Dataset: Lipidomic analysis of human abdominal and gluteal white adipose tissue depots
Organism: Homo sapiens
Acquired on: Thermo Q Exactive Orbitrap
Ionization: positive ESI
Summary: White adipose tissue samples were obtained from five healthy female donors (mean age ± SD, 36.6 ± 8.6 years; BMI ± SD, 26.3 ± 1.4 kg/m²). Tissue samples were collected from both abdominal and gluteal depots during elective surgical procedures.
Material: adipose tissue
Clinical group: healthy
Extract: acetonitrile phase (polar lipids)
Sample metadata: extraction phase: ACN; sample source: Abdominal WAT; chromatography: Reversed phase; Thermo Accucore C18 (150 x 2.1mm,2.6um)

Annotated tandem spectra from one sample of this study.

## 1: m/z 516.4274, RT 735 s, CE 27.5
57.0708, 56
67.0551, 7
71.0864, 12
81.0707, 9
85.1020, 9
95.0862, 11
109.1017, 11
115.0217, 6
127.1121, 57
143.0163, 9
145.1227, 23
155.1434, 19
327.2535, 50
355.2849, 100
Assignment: C29H58NO6+; most likely C29H54O6 as [M+NH4]+. No structure assigned. Class: Glycerolipids.
Annotated peaks: 355.2849: C21H39O4+ (loss of C8H19NO2); 327.2535: C19H35O4+ (loss of C10H23NO2); 155.1434: C10H19O+; 145.1227: C8H17O2+; 127.1121: C8H15O+; 109.1017: C8H13+; 95.0862: C7H11+; 85.1020: C6H13+; 81.0707: C6H9+; 71.0864: C5H11+; 67.0551: C5H7+; 57.0708: C4H9+

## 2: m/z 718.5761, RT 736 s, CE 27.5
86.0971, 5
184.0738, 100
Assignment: C40H81NO7P+; most likely C40H80NO7P as [M+H]+. No structure assigned. Class: Glycerophospholipids.
Annotated peaks: 184.0738: C5H15NO4P+; 86.0971: C5H12N+

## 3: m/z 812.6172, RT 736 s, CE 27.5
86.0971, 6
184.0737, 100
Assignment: phosphatidylcholine; PC 38:3; C46H86NO8P; [M+H]+. Only the total of carbons and double bonds is known.
Annotated peaks: 184.0737: C5H15NO4P+; 86.0971: C5H12N+

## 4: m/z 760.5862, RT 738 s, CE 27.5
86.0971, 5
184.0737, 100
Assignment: C42H83NO8P+; most likely C42H82NO8P as [M+H]+. No structure assigned. Class: Glycerophospholipids.
Annotated peaks: 184.0737: C5H15NO4P+; 86.0971: C5H12N+

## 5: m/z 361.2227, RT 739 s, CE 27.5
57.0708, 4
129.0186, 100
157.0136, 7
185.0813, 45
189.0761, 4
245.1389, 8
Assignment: Level 2: Tributyl citrate | C18H32O7 | [M+H]+ | CCCCOC(=O)CC(O)(CC(=O)OCCCC)C(=O)OCCCC Regioisomers cannot be ruled out by MS2. Class: Carboxylic acids and derivatives.
Annotated peaks: 185.0813: C9H13O4+ (loss of C9H20O3); 157.0136: C6H5O5+; 129.0186: C5H5O4+; 57.0708: C4H9+ from *CCCC

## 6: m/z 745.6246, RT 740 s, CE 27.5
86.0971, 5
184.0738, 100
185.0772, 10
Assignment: Lipid SM 37:1;O2 (C42H85N2O6P, [M+H]+); chains and positions are not fixed.
Annotated peaks: 184.0738: C5H15NO4P+; 86.0971: C5H12N+

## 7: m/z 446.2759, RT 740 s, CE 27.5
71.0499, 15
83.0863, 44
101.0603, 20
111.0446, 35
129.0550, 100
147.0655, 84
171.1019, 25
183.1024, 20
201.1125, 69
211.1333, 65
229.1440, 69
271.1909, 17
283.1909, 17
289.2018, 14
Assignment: C22H40NO8+; most likely C22H36O8 as [M+NH4]+. No structure assigned.
Annotated peaks: 289.2018: C15H29O5+ (loss of C7H11NO3); 283.1909: C16H27O4+ (loss of C6H13NO4); 271.1909: C15H27O4+ (loss of C7H13NO4); 229.1440: C12H21O4+; 211.1333: C12H19O3+; 201.1125: C10H17O4+; 183.1024: C10H15O3+; 171.1019: C9H15O3+; 147.0655: C6H11O4+; 129.0550: C6H9O3+; 111.0446: C6H7O2+; 101.0603: C5H9O2+; 83.0863: C6H11+; 71.0499: C4H7O+
Chance of each structure for C22H36O8 [M+NH4]+: O=C1CCCCC(=O)OCCCCOC(=O)CCCCC(=O)OCCCCCCO1 (in silico): 9%; CC1(C)COC(=O)CCCCC(=O)OCC(C)(C)COC(=O)CCCCC(=O)OC1: 4%; O=C1CCCCCCC(=O)OCCCCOC(=O)CCCCC(=O)OCCCCO1 (in silico): 3%; none of these: 84%

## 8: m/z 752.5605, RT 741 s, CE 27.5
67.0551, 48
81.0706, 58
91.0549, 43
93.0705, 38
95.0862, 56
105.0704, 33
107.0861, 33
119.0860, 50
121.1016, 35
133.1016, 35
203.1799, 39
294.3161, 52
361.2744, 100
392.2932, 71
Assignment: Level 3: C43H78NO7P | [M+H]+ | PE O-38:5 or isomer.
Annotated peaks: 392.2932: C20H43NO4P+; 361.2744: C23H37O3+; 294.3161: C20H40N+; 203.1799: C15H23+; 133.1016: C10H13+; 121.1016: C9H13+; 119.0860: C9H11+; 107.0861: C8H11+; 105.0704: C8H9+; 95.0862: C7H11+; 93.0705: C7H9+; 91.0549: C7H7+
